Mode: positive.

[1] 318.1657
59.0610	104	C2H7N2+
70.0656	276	C4H8N+
72.0813	188	C4H10N+
84.0449	191	C4H6NO+
84.0813	408	C5H10N+
86.0969	999	C5H12N+
87.0557	92	C3H7N2O+
88.0397	125	C3H6NO2+
102.0554	119	C4H8NO2+
116.0707	146	C5H10NO2+
127.0325	508
129.1023	418	C6H13N2O+ loss of C7H11NO5
130.0501	138	C5H8NO3+ loss of C8H16N2O3
133.0608	456	C4H9N2O3+ loss of C9H15NO3
141.0657	210	C6H9N2O2+ loss of C7H15NO4
143.1179	130	C7H15N2O+ loss of C6H9NO5
159.0765	254	C6H11N2O3+ loss of C7H13NO3
183.1130	131	C9H15N2O2+ loss of C4H9NO4
187.0714	143	C7H11N2O4+ loss of C6H13NO2
189.1231	145	C8H17N2O3+ loss of C5H7NO3
201.1233	744	C9H17N2O3+ loss of C4H7NO3
210.0560	172
228.0661	86
256.2269	390
257.2295	116
260.8754	111
290.8400	82
304.8644	123
Call: C13H24N3O6+; most likely C13H23N3O6 as [M+H]+. No structure assigned. Estimated probability 0.99. It comes off at 97 s.

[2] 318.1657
59.0611	89	C2H7N2+
60.0451	105	C2H6NO+
70.0658	325	C4H8N+
72.0814	257	C4H10N+
84.0449	167	C4H6NO+
84.0813	403	C5H10N+
86.0969	999	C5H12N+
87.0559	95	C3H7N2O+
88.0398	136	C3H6NO2+
90.0555	82	C3H8NO2+
102.0556	135	C4H8NO2+
116.0709	148	C5H10NO2+
127.0326	942
129.1023	426	C6H13N2O+ loss of C7H11NO5
130.0503	110	C5H8NO3+ loss of C8H16N2O3
132.1021	84	C6H14NO2+ loss of C7H10N2O4
133.0607	551	C4H9N2O3+ loss of C9H15NO3
141.0658	199	C6H9N2O2+ loss of C7H15NO4
143.1177	166	C7H15N2O+ loss of C6H9NO5
159.0764	316	C6H11N2O3+ loss of C7H13NO3
183.1132	116	C9H15N2O2+ loss of C4H9NO4
187.0714	206	C7H11N2O4+ loss of C6H13NO2
189.1233	146	C8H17N2O3+ loss of C5H7NO3
201.1232	812	C9H17N2O3+ loss of C4H7NO3
210.0568	125
256.2270	363
257.2305	95
260.8758	90
Call: C13H24N3O6+; most likely C13H23N3O6 as [M+H]+. No structure assigned. Estimated probability 0.99. It comes off at 92 s.

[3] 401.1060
114.0248	22
127.0326	828	C5H7N2S+
128.0409	81
154.0437	29
156.0590	108	C6H10N3S+
168.0768	999	C7H10N3O2+
169.0803	27
170.0923	154	C7H12N3O2+
185.0380	28
200.0488	68	C7H10N3O2S+
201.0566	228
202.0643	464	C7H12N3O2S+ loss of C7H9N3O2S
203.0676	21
234.0364	247	C7H12N3O2S2+ loss of C7H9N3O2
356.0847	21
401.1060	639	precursor
Call: C14H21N6O4S2+; most likely C14H20N6O4S2 as [M+H]+. No structure assigned. Class: Carboxylic acids and derivatives. Estimated probability 0.95. It comes off at 89 s.
Candidates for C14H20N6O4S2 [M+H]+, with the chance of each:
0.44 ovothiol A disulfide, Cn1cnc(SSc2ncn(C)c2CC(N)C(=O)O)c1CC(N)C(=O)O
0.14 Cn1cnc(CC(N)C(=O)O)c1SSc1c(CC(N)C(=O)O)ncn1C
0.42 not listed

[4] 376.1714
70.0658	467	C4H8N+
72.0814	186	C4H10N+
84.0447	200	C4H6NO+
84.0813	449	C5H10N+
86.0969	999	C5H12N+
87.0558	117	C3H7N2O+
88.0398	182	C3H6NO2+
102.0553	234	C4H8NO2+
110.0716	154	C5H8N3+
112.0508	535	C4H6N3O+
116.0708	241	C5H10NO2+
120.0810	168	C8H10N+
129.1023	907	C6H13N2O+
130.0500	212	C5H8NO3+
133.0608	260	C4H9N2O3+
134.0448	154	C4H8NO4+
147.0762	125	C5H11N2O3+
147.1128	173	C6H15N2O2+
148.0605	380	C5H10NO4+
183.1128	255	C9H15N2O2+ loss of C6H11NO6
197.1286	239	C10H17N2O2+ loss of C5H9NO6
201.1233	767	C9H17N2O3+ loss of C6H9NO5
215.1392	278	C10H19N2O3+ loss of C5H7NO5
217.0816	210	C8H13N2O5+ loss of C7H13NO3
226.1183	166	C10H16N3O3+ loss of C5H10O5
229.1182	126	C10H17N2O4+ loss of C5H9NO4
244.0928	531	C9H14N3O5+ loss of C6H12O3
263.0869	151
Call: C15H26N3O8+; most likely C15H25N3O8 as [M+H]+. No structure assigned. Estimated probability 0.98. It comes off at 76 s.

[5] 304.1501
70.0657	377	C4H8N+
72.0814	999	C4H10N+
74.0605	154	C3H8NO+
84.0449	238	C4H6NO+
84.0813	643	C5H10N+
86.0969	488	C5H12N+
88.0398	208	C3H6NO2+
102.0553	192	C4H8NO2+
104.1074	235	C5H14NO+
110.0715	115	C5H8N3+ loss of C7H14O6
127.0323	163
129.1023	481	C6H13N2O+ loss of C6H9NO5
130.0863	278	C6H12NO2+ loss of C6H10N2O4
133.0608	195	C4H9N2O3+ loss of C8H13NO3
143.1178	496	C7H15N2O+ loss of C5H7NO5
147.1126	270	C6H15N2O2+ loss of C6H7NO4
175.1048	161
175.1202	371
183.1127	208	C9H15N2O2+ loss of C3H7NO4
184.0734	127	C9H12O4+•
187.1078	312	C8H15N2O3+ loss of C4H7NO3
201.1233	817	C9H17N2O3+ loss of C3H5NO3
202.0650	157
240.2319	127
241.2351	205
242.2387	734
259.8597	326
287.1351	133
Call: C12H22N3O6+; most likely C12H21N3O6 as [M+H]+. No structure assigned. Estimated probability 0.94. It comes off at 85 s.

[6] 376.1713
70.0657	416	C4H8N+
72.0814	211	C4H10N+
84.0448	189	C4H6NO+
84.0813	444	C5H10N+
86.0969	999	C5H12N+
88.0397	149	C3H6NO2+
102.0554	225	C4H8NO2+
104.1073	153	C5H14NO+
112.0508	549	C4H6N3O+
116.0709	116	C5H10NO2+
127.0326	167
129.1023	738	C6H13N2O+
130.0499	207	C5H8NO3+
133.0608	219	C4H9N2O3+
134.0445	152	C4H8NO4+
147.0764	125	C5H11N2O3+
147.1127	114	C6H15N2O2+
148.0603	386	C5H10NO4+
183.1129	246	C9H15N2O2+ loss of C6H11NO6
184.0733	153	C9H12O4+•
197.1284	277	C10H17N2O2+ loss of C5H9NO6
201.1234	885	C9H17N2O3+ loss of C6H9NO5
215.1391	236	C10H19N2O3+ loss of C5H7NO5
217.0816	208	C8H13N2O5+ loss of C7H13NO3
226.1180	130
229.1185	134	C10H17N2O4+ loss of C5H9NO4
244.0927	461	C9H14N3O5+ loss of C6H12O3
263.0874	123	C9H15N2O7+ loss of C6H11NO
Call: C15H26N3O8+; most likely C15H25N3O8 as [M+H]+. No structure assigned. Estimated probability 0.98. It comes off at 90 s.

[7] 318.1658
59.0612	90	C2H7N2+
70.0657	309	C4H8N+
72.0814	245	C4H10N+
74.0605	72	C3H8NO+
84.0449	125	C4H6NO+
84.0813	412	C5H10N+
86.0969	999	C5H12N+
87.0558	104	C3H7N2O+
88.0397	119	C3H6NO2+
102.0552	105	C4H8NO2+
116.0709	156	C5H10NO2+
127.0325	125
129.1023	403	C6H13N2O+ loss of C7H11NO5
130.0500	97	C5H8NO3+ loss of C8H16N2O3
133.0608	517	C4H9N2O3+ loss of C9H15NO3
141.0656	196	C6H9N2O2+ loss of C7H15NO4
143.1178	155	C7H15N2O+ loss of C6H9NO5
147.1127	77	C6H15N2O2+ loss of C7H9NO4
148.0601	74	C5H10NO4+ loss of C8H14N2O2
157.1334	84	C8H17N2O+ loss of C5H7NO5
159.0765	294	C6H11N2O3+ loss of C7H13NO3
183.1127	119	C9H15N2O2+ loss of C4H9NO4
187.0712	175	C7H11N2O4+ loss of C6H13NO2
189.1231	137	C8H17N2O3+ loss of C5H7NO3
201.1232	917	C9H17N2O3+ loss of C4H7NO3
204.0178	84
222.0285	102
256.2267	293
Call: C13H24N3O6+; most likely C13H23N3O6 as [M+H]+. No structure assigned. Estimated probability 0.99. It comes off at 81 s.

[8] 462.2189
70.0658	288	C4H8N+
72.0814	214	C4H10N+
84.0449	65	C4H6NO+
84.0813	192	C5H10N+
86.0969	282	C5H12N+
88.0398	81	C3H6NO2+
98.9846	168
116.0706	70	C5H10NO2+
120.0809	70	C8H10N+
127.0324	74
128.0707	179	C6H10NO2+
129.1023	258	C6H13N2O+
133.0606	78	C4H9N2O3+
134.0448	135	C4H8NO4+
148.0603	82	C5H10NO4+
173.0921	999	C7H13N2O3+
174.9925	79
184.0603	66	C8H10NO4+
199.1075	100	C9H15N2O3+
201.0872	97	C8H13N2O4+
201.1221	73
239.1022	123	C9H13N5O3+•
262.1393	185	C10H20N3O5+
263.9784	152
281.9882	419
302.1346	167	C12H20N3O6+ loss of C6H12N2O3
373.1736	72	C15H25N4O7+ loss of C3H7NO2
390.0042	72
Call: C18H32N5O9+; most likely C18H31N5O9 as [M+H]+. No structure assigned. Class: Carboxylic acids and derivatives. Estimated probability 0.94. It comes off at 90 s.
Candidates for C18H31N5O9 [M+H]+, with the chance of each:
0.49 Ala-gamma-Glu-meso-Dap-Ala, CC(N)C(=O)NC(CCC(=O)NC(CCCC(N)C(=O)O)C(=O)NC(C)C(=O)O)C(=O)O
0.51 not listed

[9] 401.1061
114.0252	26
127.0325	790	C5H7N2S+
128.0410	63
154.0436	24
156.0590	95	C6H10N3S+
168.0766	999	C7H10N3O2+
169.0804	37
170.0922	147	C7H12N3O2+
185.0378	21
200.0490	61	C7H10N3O2S+
201.0565	242
202.0643	456	C7H12N3O2S+ loss of C7H9N3O2S
234.0364	235	C7H12N3O2S2+ loss of C7H9N3O2
356.0844	24
401.1059	671	precursor
Call: C14H21N6O4S2+; most likely C14H20N6O4S2 as [M+H]+. No structure assigned. Class: Carboxylic acids and derivatives. Estimated probability 0.95. It comes off at 78 s.
Candidates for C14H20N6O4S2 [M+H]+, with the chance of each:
0.44 ovothiol A disulfide, Cn1cnc(SSc2ncn(C)c2CC(N)C(=O)O)c1CC(N)C(=O)O
0.14 Cn1cnc(CC(N)C(=O)O)c1SSc1c(CC(N)C(=O)O)ncn1C
0.42 not listed

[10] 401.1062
127.0325	801	C5H7N2S+
128.0410	79
154.0434	34
156.0589	88	C6H10N3S+
168.0766	999	C7H10N3O2+
169.0807	32
170.0923	147	C7H12N3O2+
185.0380	22
200.0488	64	C7H10N3O2S+
201.0564	225
202.0643	422	C7H12N3O2S+ loss of C7H9N3O2S
234.0362	235
356.0833	23
401.1057	619	precursor
Call: C14H21N6O4S2+; most likely C14H20N6O4S2 as [M+H]+. No structure assigned. Estimated probability 0.95. It comes off at 94 s.
Candidates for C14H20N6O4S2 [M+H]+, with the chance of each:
0.44 ovothiol A disulfide, Cn1cnc(SSc2ncn(C)c2CC(N)C(=O)O)c1CC(N)C(=O)O
0.14 Cn1cnc(CC(N)C(=O)O)c1SSc1c(CC(N)C(=O)O)ncn1C
0.42 not listed

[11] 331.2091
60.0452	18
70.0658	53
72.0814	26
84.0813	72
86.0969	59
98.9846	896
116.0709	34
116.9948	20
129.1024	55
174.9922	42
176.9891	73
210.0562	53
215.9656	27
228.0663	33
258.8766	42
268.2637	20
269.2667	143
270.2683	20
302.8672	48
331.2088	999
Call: C15H32NaO6+; most likely C15H32O6 as [M+Na]+. No structure assigned. This ion alone may not settle the call. Estimated probability 0.92. It comes off at 94 s.

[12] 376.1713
70.0658	491	C4H8N+
72.0814	178	C4H10N+
84.0449	232	C4H6NO+
84.0813	528	C5H10N+
86.0969	999	C5H12N+
88.0397	138	C3H6NO2+
102.0553	252	C4H8NO2+
112.0508	622	C4H6N3O+
116.0707	175	C5H10NO2+
120.0809	129	C8H10N+
127.0324	137
129.1023	839	C6H13N2O+
130.0499	196	C5H8NO3+
133.0608	264	C4H9N2O3+
134.0446	196	C4H8NO4+
147.0764	138	C5H11N2O3+
147.1125	139	C6H15N2O2+
148.0605	390	C5H10NO4+
183.1127	293	C9H15N2O2+ loss of C6H11NO6
184.0735	176	C9H12O4+•
197.1281	238	C10H17N2O2+ loss of C5H9NO6
201.1233	827	C9H17N2O3+ loss of C6H9NO5
215.1389	261	C10H19N2O3+ loss of C5H7NO5
217.0820	228	C8H13N2O5+ loss of C7H13NO3
226.1181	142
229.1179	148	C10H17N2O4+ loss of C5H9NO4
244.0927	501	C9H14N3O5+ loss of C6H12O3
263.0870	144	C9H15N2O7+ loss of C6H11NO
Call: C15H26N3O8+; most likely C15H25N3O8 as [M+H]+. No structure assigned. Estimated probability 0.98. It comes off at 82 s.

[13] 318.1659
70.0658	292	C4H8N+
72.0814	286	C4H10N+
84.0449	150	C4H6NO+
84.0813	457	C5H10N+
86.0969	952	C5H12N+
87.0558	113	C3H7N2O+
88.0397	120	C3H6NO2+
90.0553	97	C3H8NO2+
102.0553	121	C4H8NO2+
116.0709	172	C5H10NO2+
127.0326	99
129.1024	453	C6H13N2O+ loss of C7H11NO5
130.0498	104	C5H8NO3+ loss of C8H16N2O3
130.0865	88	C6H12NO2+ loss of C7H12N2O4
132.1018	98	C6H14NO2+ loss of C7H10N2O4
133.0608	648	C4H9N2O3+ loss of C9H15NO3
141.0657	253	C6H9N2O2+ loss of C7H15NO4
143.1179	199	C7H15N2O+ loss of C6H9NO5
148.0603	76	C5H10NO4+ loss of C8H14N2O2
157.1337	103	C8H17N2O+ loss of C5H7NO5
159.0764	359	C6H11N2O3+ loss of C7H13NO3
183.1129	142	C9H15N2O2+ loss of C4H9NO4
187.0715	196	C7H11N2O4+ loss of C6H13NO2
189.1234	137	C8H17N2O3+ loss of C5H7NO3
201.1233	999	C9H17N2O3+ loss of C4H7NO3
204.0178	119
222.0286	102
256.2269	194
Call: C13H24N3O6+; most likely C13H23N3O6 as [M+H]+. No structure assigned. Estimated probability 0.99. It comes off at 75 s.

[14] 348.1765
60.0452	202	C2H6NO+
70.0658	667	C4H8N+
72.0814	411	C4H10N+
74.0606	245	C3H8NO+
84.0449	226	C4H6NO+
84.0813	652	C5H10N+
86.0969	626	C5H12N+
88.0398	184	C3H6NO2+
102.0552	290	C4H8NO2+
110.0715	146	C5H8N3+
120.0658	345	C4H10NO3+
127.0325	209
129.1023	746	C6H13N2O+
130.0500	216	C5H8NO3+
133.0607	414	C4H9N2O3+
147.1128	148	C6H15N2O2+
148.0601	272	C5H10NO4+
171.0762	163	C7H11N2O3+ loss of C7H15NO4
173.1285	476	C8H17N2O2+ loss of C6H9NO5
183.1127	243	C9H15N2O2+ loss of C5H11NO5
187.1077	241	C8H15N2O3+ loss of C6H11NO4
187.1437	201	C9H19N2O2+ loss of C5H7NO5
189.0871	293	C7H13N2O4+ loss of C7H13NO3
201.1233	999	C9H17N2O3+ loss of C5H9NO4
215.1390	170	C10H19N2O3+ loss of C4H7NO4
217.0814	320
258.0297	194
272.8734	185
Call: C14H26N3O7+; most likely C14H25N3O7 as [M+H]+. No structure assigned. Class: Polypeptides. Estimated probability 0.99. It comes off at 86 s.

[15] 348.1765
60.0451	191	C2H6NO+
70.0658	643	C4H8N+
72.0814	395	C4H10N+
74.0606	349	C3H8NO+
84.0448	253	C4H6NO+
84.0813	605	C5H10N+
86.0969	675	C5H12N+
102.0553	299	C4H8NO2+
118.0866	172	C5H12NO2+
120.0658	315	C4H10NO3+
127.0327	194
129.1023	828	C6H13N2O+
130.0499	206	C5H8NO3+
133.0608	461	C4H9N2O3+
147.1127	192	C6H15N2O2+
148.0603	255	C5H10NO4+
171.0759	190	C7H11N2O3+ loss of C7H15NO4
173.0921	148	C7H13N2O3+ loss of C7H13NO4
173.1285	484	C8H17N2O2+ loss of C6H9NO5
183.1129	268	C9H15N2O2+ loss of C5H11NO5
187.1078	199	C8H15N2O3+ loss of C6H11NO4
187.1434	184
189.0868	318	C7H13N2O4+ loss of C7H13NO3
201.1232	999	C9H17N2O3+ loss of C5H9NO4
215.1389	178	C10H19N2O3+ loss of C4H7NO4
217.0819	313	C8H13N2O5+ loss of C6H13NO2
258.0301	146
285.0164	198
Call: C14H26N3O7+; most likely C14H25N3O7 as [M+H]+. No structure assigned. Class: Polypeptides. Estimated probability 1.00. It comes off at 74 s.

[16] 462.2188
70.0658	285	C4H8N+
72.0815	216	C4H10N+
84.0812	283	C5H10N+
86.0970	343	C5H12N+
88.0398	61	C3H6NO2+
98.9846	134
116.0709	102	C5H10NO2+
120.0811	99	C8H10N+
127.0326	69
128.0706	164	C6H10NO2+
129.1023	336	C6H13N2O+
133.0608	88	C4H9N2O3+
134.0446	117	C4H8NO4+
148.0604	62	C5H10NO4+
173.0921	999	C7H13N2O3+
174.9920	66
199.1076	127	C9H15N2O3+
201.0870	113	C8H13N2O4+
201.1237	79	C9H17N2O3+
239.1023	139	C11H15N2O4+
244.0926	81	C9H14N3O5+
244.1290	65	C10H18N3O4+
262.1396	194	C10H20N3O5+
263.9777	192
281.9886	453
302.1347	190	C12H20N3O6+ loss of C6H12N2O3
373.1720	99	C15H25N4O7+ loss of C3H7NO2
390.0035	89
Call: C18H32N5O9+; most likely C18H31N5O9 as [M+H]+. No structure assigned. Estimated probability 0.95. It comes off at 79 s.
Candidates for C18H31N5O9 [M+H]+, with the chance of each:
0.30 Ala-gamma-Glu-meso-Dap-Ala, CC(N)C(=O)NC(CCC(=O)NC(CCCC(N)C(=O)O)C(=O)NC(C)C(=O)O)C(=O)O
0.70 not listed

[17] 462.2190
70.0657	313	C4H8N+
72.0814	206	C4H10N+
84.0451	76	C4H6NO+
84.0812	237	C5H10N+
86.0970	391	C5H12N+
88.0398	132	C3H6NO2+
98.9846	223
102.0555	70	C4H8NO2+
110.0716	71	C5H8N3+
120.0809	98	C8H10N+
128.0706	174	C6H10NO2+
129.1023	332	C6H13N2O+
133.0613	73	C4H9N2O3+
134.0448	272	C4H8NO4+
148.0600	98	C5H10NO4+
173.0921	999	C7H13N2O3+
174.9923	83
184.0606	76	C8H10NO4+
199.1072	128
201.0869	129	C8H13N2O4+
239.1024	125	C11H15N2O4+
262.1389	206
263.9774	165
281.9879	410
302.1339	203
359.0288	72
373.1711	96	C15H25N4O7+ loss of C3H7NO2
390.0027	69
Call: C18H32N5O9+; most likely C18H31N5O9 as [M+H]+. No structure assigned. Class: Carboxylic acids and derivatives. Estimated probability 0.94. It comes off at 96 s.
Candidates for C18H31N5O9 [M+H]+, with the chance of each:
0.49 Ala-gamma-Glu-meso-Dap-Ala, CC(N)C(=O)NC(CCC(=O)NC(CCCC(N)C(=O)O)C(=O)NC(C)C(=O)O)C(=O)O
0.51 not listed

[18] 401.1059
114.0252	25
127.0325	797	C5H7N2S+
128.0409	75
154.0438	26
156.0590	88	C6H10N3S+
168.0767	999	C7H10N3O2+
169.0810	23
170.0923	135	C7H12N3O2+
185.0383	27
200.0487	70	C7H10N3O2S+
201.0565	269
202.0644	464	C7H12N3O2S+ loss of C7H9N3O2S
234.0364	244	C7H12N3O2S2+ loss of C7H9N3O2
401.1059	637	precursor
Call: C14H21N6O4S2+; most likely C14H20N6O4S2 as [M+H]+. No structure assigned. Estimated probability 0.95. It comes off at 83 s.
Candidates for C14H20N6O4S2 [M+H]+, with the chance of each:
0.44 ovothiol A disulfide, Cn1cnc(SSc2ncn(C)c2CC(N)C(=O)O)c1CC(N)C(=O)O
0.14 Cn1cnc(CC(N)C(=O)O)c1SSc1c(CC(N)C(=O)O)ncn1C
0.42 not listed

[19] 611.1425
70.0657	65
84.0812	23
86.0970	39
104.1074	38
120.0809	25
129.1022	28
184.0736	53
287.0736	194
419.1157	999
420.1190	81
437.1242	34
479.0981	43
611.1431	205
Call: Unknown. It comes off at 88 s.

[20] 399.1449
56.0503	60	C3H6N+
59.0499	67
59.0611	39
70.0657	210
71.0862	41
72.0812	59
74.0606	68	C3H8NO+
84.0813	116
86.0968	102
97.0288	298	C5H5O2+
101.0601	41
102.0553	348	C4H8NO2+
110.0717	134
127.0326	79
129.0548	50
129.1025	126
136.0617	569
145.0317	57	C6H9O2S+
148.0606	39
150.0776	46	C6H8N5+
156.0769	46
163.0424	38	C6H11O3S+
184.0743	41
202.0647	52
250.0934	999	C10H12N5O3+ loss of C5H11NO2S
251.0974	45
298.0957	102
339.9004	41
Call: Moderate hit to S-adenosyl-L-methionine, C[S+](CCC(N)C(=O)[O-])CC1OC(n2cnc3c(N)ncnc32)C(O)C1O; C15H22N6O5S as [M+H]+. The formula is firmer than the structure. Belongs to Nucleosides, nucleotides, and analogues > 5-deoxyribonucleosides. It comes off at 96 s.

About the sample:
Sample origin: Bathymodiolus azoricus
MS platform: Q Exactive
Preparation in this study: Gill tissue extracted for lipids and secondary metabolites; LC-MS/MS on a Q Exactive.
Material: gill tissue
Project: Bathymodiolus comp
Tags: metabolomics
